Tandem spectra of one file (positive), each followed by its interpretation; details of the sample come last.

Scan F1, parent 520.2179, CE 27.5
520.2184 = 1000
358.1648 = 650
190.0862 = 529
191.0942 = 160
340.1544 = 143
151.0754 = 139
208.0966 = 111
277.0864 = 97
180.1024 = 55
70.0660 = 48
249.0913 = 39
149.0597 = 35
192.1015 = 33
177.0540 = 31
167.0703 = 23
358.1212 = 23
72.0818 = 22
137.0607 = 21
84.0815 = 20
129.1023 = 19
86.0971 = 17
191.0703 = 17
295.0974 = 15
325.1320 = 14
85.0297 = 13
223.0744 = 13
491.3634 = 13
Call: Likely formula C26H33NO10 ([M+H]+, ion C26H34NO10+). (p = 0.97).
Assigned peaks: 520.2184 C26H34NO10+ (precursor); 358.1648 C20H24NO5+ (C6H10O5 lost); 340.1544 C20H22NO4+ (C6H12O6 lost); 277.0864 C18H13O3+; 249.0913 C17H13O2+; 208.0966 C11H14NO3+; 192.1015 C11H14NO2+; 191.0942 C11H13NO2+•; 190.0862 C11H12NO2+; 180.1024 C10H14NO2+; 177.0540 C10H9O3+; 151.0754 C9H11O2+; 149.0597 C9H9O2+; 70.0660 C4H8N+

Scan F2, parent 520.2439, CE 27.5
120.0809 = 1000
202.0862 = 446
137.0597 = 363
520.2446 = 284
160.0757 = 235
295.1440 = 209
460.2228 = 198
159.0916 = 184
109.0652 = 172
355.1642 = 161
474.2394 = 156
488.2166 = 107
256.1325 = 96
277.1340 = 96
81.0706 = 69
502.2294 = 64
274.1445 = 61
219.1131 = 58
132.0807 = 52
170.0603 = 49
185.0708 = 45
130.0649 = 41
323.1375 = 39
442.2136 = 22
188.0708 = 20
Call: Composition C29H34N3O6+; not identified further. Class: Carboxylic acids and derivatives. (p = 0.98).
Assigned peaks: 520.2446 C29H34N3O6+ (precursor); 474.2394 C28H32N3O4+ (CH2O2 lost); 460.2228 C27H30N3O4+ (C2H4O2 lost); 295.1440 C18H19N2O2+; 277.1340 C18H17N2O+; 274.1445 C16H20NO3+; 219.1131 C12H15N2O2+; 202.0862 C12H12NO2+; 185.0708 C11H9N2O+; 170.0603 C11H8NO+; 160.0757 C10H10NO+; 159.0916 C10H11N2+; 137.0597 C8H9O2+; 132.0807 C9H10N+; 130.0649 C9H8N+; 120.0809 C8H10N+; 109.0652 C7H9O+; 81.0706 C6H9+

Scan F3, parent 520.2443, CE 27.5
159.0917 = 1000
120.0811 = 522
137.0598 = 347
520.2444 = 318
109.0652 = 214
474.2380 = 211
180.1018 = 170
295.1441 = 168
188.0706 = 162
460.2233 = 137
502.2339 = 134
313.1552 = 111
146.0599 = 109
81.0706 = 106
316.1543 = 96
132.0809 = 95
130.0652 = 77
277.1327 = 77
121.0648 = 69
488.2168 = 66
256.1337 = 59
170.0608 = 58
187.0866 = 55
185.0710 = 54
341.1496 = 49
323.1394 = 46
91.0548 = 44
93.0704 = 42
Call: Composition C29H34N3O6+; not identified further. Class: Carboxylic acids and derivatives. (p = 0.98).
Assigned peaks: 520.2444 C29H34N3O6+ (precursor); 502.2339 C29H32N3O5+ (H2O lost); 474.2380 C28H32N3O4+ (CH2O2 lost); 460.2233 C27H30N3O4+ (C2H4O2 lost); 341.1496 C19H21N2O4+ (C10H13NO2 lost); 323.1394 C19H19N2O3+ (C10H15NO3 lost); 316.1543 C18H22NO4+; 313.1552 C18H21N2O3+; 295.1441 C18H19N2O2+; 256.1337 C16H18NO2+; 188.0706 C11H10NO2+; 187.0866 C11H11N2O+; 185.0710 C11H9N2O+; 180.1018 C10H14NO2+; 170.0608 C11H8NO+; 159.0917 C10H11N2+; 146.0599 C9H8NO+; 137.0598 C8H9O2+; 132.0809 C9H10N+; 130.0652 C9H8N+; 121.0648 C8H9O+; 120.0811 C8H10N+; 109.0652 C7H9O+; 93.0704 C7H9+; 91.0548 C7H7+; 81.0706 C6H9+

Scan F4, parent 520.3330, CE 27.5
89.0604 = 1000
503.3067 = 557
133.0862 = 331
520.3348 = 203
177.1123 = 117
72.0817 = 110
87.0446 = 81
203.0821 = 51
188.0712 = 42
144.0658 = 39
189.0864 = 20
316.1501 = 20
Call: Composition C22H50NO12+; not identified further. Class: Organooxygen compounds. (p = 0.98).
Assigned peaks: 520.3348 C22H50NO12+ (precursor); 503.3067 C22H47O12+ (NH3 lost); 188.0712 C11H10NO2+; 177.1123 C8H17O4+; 133.0862 C6H13O3+; 89.0604 C4H9O2+; 87.0446 C4H7O2+

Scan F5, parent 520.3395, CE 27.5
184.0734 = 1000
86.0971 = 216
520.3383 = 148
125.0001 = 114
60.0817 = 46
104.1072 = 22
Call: Level 3: LPC 18:2 | C26H50NO7P | [M+H]+.
Assigned peaks: 520.3383 C26H51NO7P+ (precursor); 184.0734 C5H15NO4P+; 125.0001 C2H6O4P+; 86.0971 C5H12N+; 60.0817 C3H10N+

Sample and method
Organism listed for the study: Astragalus membranaceus
Acquired on: Q Exactive
Data set: Reference metabolome of Astragalus membranaceus, several tissues, redundant spectra removed
